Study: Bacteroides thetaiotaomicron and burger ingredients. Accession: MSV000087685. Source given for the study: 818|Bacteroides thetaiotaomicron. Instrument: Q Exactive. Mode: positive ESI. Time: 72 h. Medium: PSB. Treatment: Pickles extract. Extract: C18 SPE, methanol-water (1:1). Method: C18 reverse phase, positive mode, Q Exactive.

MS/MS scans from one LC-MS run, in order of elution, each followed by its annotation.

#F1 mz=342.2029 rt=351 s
55.0548 | 0.032
69.0704 | 0.035
70.0655 | 0.122 (C4H8N+)
72.0811 | 0.932 (C4H10N+)
84.0446 | 0.159 (C4H6NO+)
84.0809 | 0.020
86.0966 | 0.468 (C5H12N+)
116.0707 | 0.178 (C5H10NO2+)
118.0864 | 1.000 (C5H12NO2+)
129.0659 | 0.200 (C5H9N2O2+)
132.1021 | 0.032
140.1436 | 0.109 (C9H18N+)
169.1340 | 0.025
197.1286 | 0.578 (C10H17N2O2+)
197.1658 | 0.030
225.1245 | 0.039
225.1600 | 0.018
229.1547 | 0.079 (C11H21N2O3+)
Identity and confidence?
The ion is C16H28N3O5+. Confidence 1.00.
Structure candidates, most likely first: Glu-Ile-Val, CCC(C)C(NC(=O)C(N)CCC(=O)O)C(=O)NC(C(=O)O)C(C)C as [M+H-H2O]+: 11%; CCC(C)C(NC(=O)C1CCC(=O)N1)C(=O)NC(C(=O)O)C(C)C as [M+H]+ (in silico): 9%; something else: 80%

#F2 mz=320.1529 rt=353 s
67.0547 | 0.046 (C5H7+)
76.0219 | 0.093 (C2H6NS+)
79.0545 | 0.039
93.0701 | 0.085 (C7H9+)
105.0007 | 0.038
107.0857 | 0.088 (C8H11+)
122.0272 | 1.000 (C3H8NO2S+)
135.1169 | 0.333 (C10H15+)
153.1276 | 0.238 (C10H17O+)
163.1120 | 0.097 (C11H15O+)
181.1225 | 0.502 (C11H17O2+)
199.1332 | 0.098 (C11H19O3+)
213.0946 | 0.252 (C11H17O2S+)
231.1053 | 0.483 (C11H19O3S+)
274.1471 | 0.054 (C13H24NO3S+)
284.1319 | 0.040
302.1425 | 0.135 (C14H24NO4S+)
320.1527 | 0.219 (precursor)
What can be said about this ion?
Ion C14H26NO5S+, likely [M+H]+ of C14H25NO5S; structure open. Likely class: Carboxylic acids and derivatives. Confidence 0.99.
Structure candidates for C14H25NO5S [M+H]+, most likely first: NC(CSC(CC=O)CCCCCCCC(=O)O)C(=O)O (in silico): 8%; NC(CSCCC(=O)CCCCCCCC(=O)O)C(=O)O (in silico): 5%; something else: 87%

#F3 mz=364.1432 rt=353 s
70.0656 | 0.129 (C4H8N+)
76.0219 | 0.211 (C2H6NS+)
122.0272 | 1.000 (C3H8NO2S+)
133.1013 | 0.116 (C10H13+)
136.0620 | 0.147
156.0115 | 0.116 (C6H6NO2S+)
161.0963 | 0.168 (C11H13O+)
189.0912 | 0.186 (C12H13O2+)
202.0170 | 0.286 (C7H8NO4S+)
207.1019 | 0.137 (C12H15O3+)
225.1124 | 0.434 (C12H17O4+)
229.0896 | 0.395 (C11H17O3S+)
257.0842 | 0.090 (C12H17O4S+)
282.1162 | 0.370 (C14H20NO3S+)
300.1271 | 0.099 (C14H22NO4S+)
310.1111 | 0.131 (C15H20NO4S+)
328.1217 | 0.243 (C15H22NO5S+)
364.1432 | 0.354 (precursor)
What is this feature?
Ion C15H26NO7S+, likely [M+H]+ of C15H25NO7S; structure open. Likely class: Carboxylic acids and derivatives. Confidence 0.96.

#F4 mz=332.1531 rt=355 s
70.0656 | 0.052 (C4H8N+)
72.0813 | 0.017
86.0967 | 0.062 (C5H12N+)
105.0696 | 0.013
116.0707 | 0.023
119.0856 | 0.013
120.0809 | 0.018
122.0271 | 0.020
193.1226 | 0.035
196.1153 | 0.017
211.1325 | 0.038
216.1057 | 0.032
224.1109 | 0.157 (C12H18NOS+)
242.1213 | 0.775 (C12H20NO2S+)
270.1162 | 0.151 (C13H20NO3S+)
288.1268 | 1.000 (C13H22NO4S+)
314.1439 | 0.031
332.1523 | 0.143 (precursor)
Best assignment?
Tentative composition C15H26NO5S+. This ion alone may not settle the call. Confidence 0.71.

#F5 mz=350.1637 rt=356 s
70.0656 | 0.083 (C4H8N+)
72.0811 | 0.018
84.0447 | 0.011
86.0966 | 0.069 (C5H12N+)
116.0708 | 0.026
120.0809 | 0.012
122.0270 | 0.016
132.1017 | 0.014
152.0569 | 0.066
193.1219 | 0.011
211.1328 | 0.013
216.1058 | 0.012
224.1108 | 0.136 (C12H18NOS+)
242.1213 | 0.624 (C12H20NO2S+)
270.1162 | 0.135 (C13H20NO3S+)
286.1477 | 0.010
288.1269 | 1.000 (C13H22NO4S+)
332.1515 | 0.154
Identity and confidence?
Ion C15H28NO6S+, likely [M+H]+ of C15H27NO6S; structure open. Confidence 0.72.
